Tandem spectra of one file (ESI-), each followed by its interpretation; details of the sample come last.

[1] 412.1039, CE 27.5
59.014[60] (C2H3O2-)
61.988[68]
65.897[5]
75.011[5]
85.030[19] (C4H5O2-)
121.066[12] (C8H9O-)
125.863[5]
131.050[22] (C9H7O-)
145.030[5] (C9H5O2-)
159.045[10] (C10H7O2-)
187.040[100] (C11H7O3-)
202.064[15] (C12H10O3-•)
203.072[11] (C12H11O3-)
244.935[5]
345.165[7]
353.139[15]
398.136[21]
403.166[6]
Tentative composition C21H18NO8-. (p = 0.73).

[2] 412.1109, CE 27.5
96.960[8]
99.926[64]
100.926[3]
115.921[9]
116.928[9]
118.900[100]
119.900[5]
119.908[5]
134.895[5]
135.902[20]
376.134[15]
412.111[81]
Unassigned.

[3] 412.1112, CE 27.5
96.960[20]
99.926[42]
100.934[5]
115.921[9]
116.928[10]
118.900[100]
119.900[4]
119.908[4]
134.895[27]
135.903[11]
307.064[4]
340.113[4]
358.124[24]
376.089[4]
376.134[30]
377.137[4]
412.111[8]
No annotation.

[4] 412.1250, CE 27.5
59.014[4]
61.988[30]
71.014[10] (C3H3O2-)
87.009[58] (C3H3O3-)
89.024[5] (C3H5O3-)
99.009[4]
133.051[100] (C5H9O4-)
190.088[4]
234.077[6] (C12H12NO4-)
412.127[4] (precursor)
Tentative composition C18H22NO10-. (p = 0.61).

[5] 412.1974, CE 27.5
59.014[100] (C2H3O2-)
61.988[15]
71.014[40] (C3H3O2-)
85.030[13] (C4H5O2-)
89.024[43] (C3H5O3-)
101.024[16] (C4H5O3-)
109.133[9]
113.024[20] (C5H5O3-)
119.035[21] (C4H7O4-)
161.045[17] (C6H9O5-)
172.174[9]
179.057[11] (C6H11O6-)
197.924[10]
214.147[10]
240.256[9]
272.240[11]
272.764[12]
356.833[10]
Ion formula C20H30NO8-; adduct and structure open. (p = 0.95).

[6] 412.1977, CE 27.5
59.014[100] (C2H3O2-)
61.988[34]
71.014[38] (C3H3O2-)
89.024[69] (C3H5O3-)
96.961[8]
101.024[29] (C4H5O3-)
113.024[21] (C5H5O3-)
119.035[22] (C4H7O4-)
124.009[8]
152.996[19]
161.046[9] (C6H9O5-)
179.057[17] (C6H11O6-)
201.980[7]
205.824[8]
238.079[7]
322.053[7]
363.237[7]
382.065[7]
Ion formula C20H30NO8-; adduct and structure open. (p = 0.95).

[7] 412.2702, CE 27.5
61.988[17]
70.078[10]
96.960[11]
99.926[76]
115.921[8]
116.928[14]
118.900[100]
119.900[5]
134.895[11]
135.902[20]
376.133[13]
Not annotated.

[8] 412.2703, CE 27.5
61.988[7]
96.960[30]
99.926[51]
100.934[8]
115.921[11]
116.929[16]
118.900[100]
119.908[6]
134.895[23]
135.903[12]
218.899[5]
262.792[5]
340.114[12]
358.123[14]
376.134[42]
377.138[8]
No confident match or formula.

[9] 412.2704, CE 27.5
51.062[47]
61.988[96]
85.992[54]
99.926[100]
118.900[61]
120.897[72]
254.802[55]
No annotation.

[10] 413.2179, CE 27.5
55.019[2] (C3H3O-)
57.034[2] (C3H5O-)
59.014[20] (C2H3O2-)
71.014[18] (C3H3O2-)
73.029[6] (C3H5O2-)
83.014[4] (C4H3O2-)
85.029[11] (C4H5O2-)
87.009[1] (C3H3O3-)
89.024[4] (C3H5O3-)
95.014[2] (C5H3O2-)
99.009[3] (C4H3O3-)
99.045[1] (C5H7O2-)
101.024[10] (C4H5O3-)
113.025[7] (C5H5O3-)
119.035[1] (C4H7O4-)
235.170[9] (C15H23O2-)
251.165[5] (C15H23O3-)
413.218[100] (precursor)
C21H33O8-; most likely C21H34O8 as [M-H]-. No structure assigned. Class: Prenol lipids. (p = 0.98).

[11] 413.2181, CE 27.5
59.014[100] (C2H3O2-)
71.014[4]
89.024[4]
101.024[4]
Ion formula C21H33O8-; adduct and structure open. (p = 1.00).

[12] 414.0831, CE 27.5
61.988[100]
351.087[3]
Tentative composition C20H16NO9-. (p = 0.51).

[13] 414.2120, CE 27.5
59.014[100] (C2H3O2-)
60.017[7]
61.988[13]
71.014[28] (C3H3O2-)
73.029[7] (C3H5O2-)
85.030[12] (C4H5O2-)
87.009[4]
89.025[17] (C3H5O3-)
95.014[4]
99.009[3]
101.025[18] (C4H5O3-)
113.024[13] (C5H5O3-)
119.035[9] (C4H7O4-)
120.997[7]
161.046[6] (C6H9O5-)
201.114[10] (C10H17O4-)
267.161[6] (C15H23O4-)
341.197[4]
Ion formula C20H32NO8-; adduct and structure open. (p = 1.00).

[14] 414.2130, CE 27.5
59.014[100] (C2H3O2-)
60.017[6]
71.014[25] (C3H3O2-)
73.029[5] (C3H5O2-)
85.030[9] (C4H5O2-)
89.025[20] (C3H5O3-)
101.025[18] (C4H5O3-)
113.024[11] (C5H5O3-)
119.035[7] (C4H7O4-)
161.046[8] (C6H9O5-)
Ion formula C20H32NO8-; adduct and structure open. (p = 1.00).

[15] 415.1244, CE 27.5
59.014[31] (C2H3O2-)
61.988[27]
71.014[7] (C3H3O2-)
85.030[11] (C4H5O2-)
87.009[8] (C3H3O3-)
89.024[9] (C3H5O3-)
96.960[6]
99.009[12] (C4H3O3-)
113.024[5] (C5H5O3-)
134.037[64] (C8H6O2-•)
149.046[5] (C5H9O5-)
149.061[20] (C9H9O2-)
178.027[18] (C9H6O4-•)
191.056[28] (C7H11O6-)
193.050[100] (C10H9O4-)
279.088[6] (C14H15O6-)
281.198[5]
415.127[8] (precursor)
Ion formula C18H23O11-; adduct and structure open. (p = 0.99).

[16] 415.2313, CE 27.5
74.991[5] (C2H3OS-)
77.007[79] (C2H5OS-)
337.217[100] (C23H29O2- (C2H6OS lost))
338.221[10]
415.231[19] (precursor)
Ion formula C25H35O3S-; adduct and structure open. (p = 0.92).

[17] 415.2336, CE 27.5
59.014[100] (C2H3O2-)
71.014[55] (C3H3O2-)
73.029[6] (C3H5O2-)
83.014[4]
85.029[14] (C4H5O2-)
89.024[61] (C3H5O3-)
95.014[4]
101.024[36] (C4H5O3-)
113.024[23] (C5H5O3-)
119.035[29] (C4H7O4-)
143.035[4] (C6H7O4-)
161.046[7] (C6H9O5-)
179.056[7] (C6H11O6-)
415.234[18] (precursor)
C21H35O8-; most likely C21H36O8 as [M-H]-. No structure assigned. (p = 0.97).

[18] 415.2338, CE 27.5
59.014[100] (C2H3O2-)
71.014[61] (C3H3O2-)
73.029[5] (C3H5O2-)
83.014[3]
85.029[14] (C4H5O2-)
89.024[67] (C3H5O3-)
95.014[4]
101.024[37] (C4H5O3-)
113.024[24] (C5H5O3-)
119.035[31] (C4H7O4-)
131.035[3]
143.035[4] (C6H7O4-)
161.046[8] (C6H9O5-)
179.056[8] (C6H11O6-)
415.235[6] (precursor)
C21H35O8-; most likely C21H36O8 as [M-H]-. No structure assigned. (p = 0.97).

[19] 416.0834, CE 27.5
59.014[19] (C2H3O2-)
61.988[20]
71.014[20] (C3H3O2-)
75.009[9] (C2H3O3-)
85.029[19] (C4H5O2-)
93.035[25] (C6H5O-)
99.009[7] (C4H3O3-)
113.025[14] (C5H5O3-)
123.045[24] (C7H7O2-)
135.045[58] (C8H7O2-)
167.035[44] (C8H7O4-)
173.045[100] (C7H9O5-)
179.035[64] (C9H7O4-)
191.056[47] (C7H11O6-)
249.061[23] (C9H13O8-)
267.072[10]
353.088[74]
354.092[8]
Ion formula C16H18NO12-; adduct and structure open. (p = 0.96).

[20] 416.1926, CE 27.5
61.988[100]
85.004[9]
No confident match or formula.

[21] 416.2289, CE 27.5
59.014[100] (C2H3O2-)
61.988[20]
71.014[25] (C3H3O2-)
85.030[14] (C4H5O2-)
89.025[19] (C3H5O3-)
101.025[14] (C4H5O3-)
113.025[11] (C5H5O3-)
187.109[9]
279.130[9]
Ion formula C20H34NO8-; adduct and structure open. (p = 0.92).

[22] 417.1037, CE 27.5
59.014[41] (C2H3O2-)
61.988[10]
71.014[35] (C3H3O2-)
72.993[11] (C2HO3-)
75.009[18] (C2H3O3-)
85.030[31] (C4H5O2-)
87.009[12] (C3H3O3-)
89.024[13] (C3H5O3-)
91.019[12]
99.009[14] (C4H3O3-)
113.024[29] (C5H5O3-)
123.045[59]
153.019[11]
167.035[95] (C8H7O4-)
241.072[10]
249.061[57] (C9H13O8-)
267.072[25]
417.104[100] (precursor)
Level 3: related to the [M-H]- ion of 6-(3-benzoyloxy-2-hydroxypropoxy)-3,4,5-trihydroxyoxane-2-carboxylic acid, O=C(OCC(O)COC1OC(C(=O)O)C(O)C(O)C1O)c1ccccc1, with +CH2O2 (+46.0055 Da). Ion C17H21O12-, neutral C17H22O12. Treat the relationship as a lead only.

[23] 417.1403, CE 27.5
59.014[100] (C2H3O2-)
61.988[7]
71.014[45] (C3H3O2-)
73.029[15] (C3H5O2-)
85.029[10] (C4H5O2-)
89.024[89] (C3H5O3-)
99.009[49] (C4H3O3-)
101.024[20] (C4H5O3-)
113.025[26] (C5H5O3-)
119.035[12] (C4H7O4-)
131.035[11] (C5H7O4-)
143.034[5] (C6H7O4-)
149.046[66] (C5H9O5-)
161.046[12] (C6H9O5-)
179.056[13] (C6H11O6-)
191.056[19] (C7H11O6-)
233.066[20] (C9H13O7-)
293.088[11] (C11H17O9-)
C18H25O11-; most likely C18H26O11 as [M-H]-. No structure assigned. (p = 0.98).
Candidates for C18H26O11 [M-H]-, with the chance of each: OCC1(O)COC(OCC2OC(OCc3ccc(O)cc3)C(O)C(O)C2O)C1O, p=49% | OCC1(O)COC(OCC2OC(OCc3ccccc3O)C(O)C(O)C2O)C1O (in silico), p=3% | not listed, p=48%

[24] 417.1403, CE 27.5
59.014[100] (C2H3O2-)
61.988[5]
71.014[13] (C3H3O2-)
73.029[3] (C3H5O2-)
85.029[4] (C4H5O2-)
89.024[9]
99.009[3]
101.024[6] (C4H5O3-)
113.024[4] (C5H5O3-)
125.024[5] (C6H5O3-)
161.046[5] (C6H9O5-)
165.019[24] (C8H5O4-)
180.043[38] (C9H8O4-•)
195.066[76] (C10H11O4-)
196.069[4]
233.067[3]
379.162[7]
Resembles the [M+CH3COO]- spectrum of 2-[(4-hydroxy-3,5-dimethoxyphenyl)methoxy]-6-(hydroxymethyl)oxane-3,4,5-triol (COc1cc(COC2OC(CO)C(O)C(O)C2O)cc(OC)c1O, m/z 405.1402); the precursor differs by +C. So [M+CH3COO]- of C16H22O9. The formula is firmer than the structure.

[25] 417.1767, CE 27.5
59.014[100] (C2H3O2-)
61.988[5]
71.014[37] (C3H3O2-)
73.030[9] (C3H5O2-)
85.030[7] (C4H5O2-)
89.024[63] (C3H5O3-)
99.009[23] (C4H3O3-)
101.024[15] (C4H5O3-)
113.024[21] (C5H5O3-)
119.035[12] (C4H7O4-)
131.035[8] (C5H7O4-)
143.035[4] (C6H7O4-)
149.046[36] (C5H9O5-)
161.046[7] (C6H9O5-)
179.056[17] (C6H11O6-)
191.056[13] (C7H11O6-)
233.067[10] (C9H13O7-)
293.087[6] (C11H17O9-)
Ion formula C19H29O10-; adduct and structure open. (p = 1.00).

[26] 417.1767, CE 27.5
59.014[100] (C2H3O2-)
61.988[6]
71.014[17] (C3H3O2-)
73.029[6] (C3H5O2-)
85.029[4]
89.024[9] (C3H5O3-)
101.025[10] (C4H5O3-)
113.024[5] (C5H5O3-)
119.035[5] (C4H7O4-)
171.103[3]
201.113[4]
229.144[4]
237.149[4]
343.213[4]
C19H29O10-; most likely C19H30O10 as [M-H]-. No structure assigned. (p = 0.95).

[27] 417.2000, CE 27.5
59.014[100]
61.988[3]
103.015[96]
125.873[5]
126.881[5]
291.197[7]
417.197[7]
Unassigned.

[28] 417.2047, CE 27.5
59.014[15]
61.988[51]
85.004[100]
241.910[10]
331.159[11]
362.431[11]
Unassigned.

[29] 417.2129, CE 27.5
59.014[100] (C2H3O2-)
Precursor ion composition C20H33O9-; no structure assigned.

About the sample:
Study organism: Rostellularia procumbens
Instrument: Q Exactive
Project: Reference metabolome of Rostellularia procumbens, several tissues, redundant spectra removed
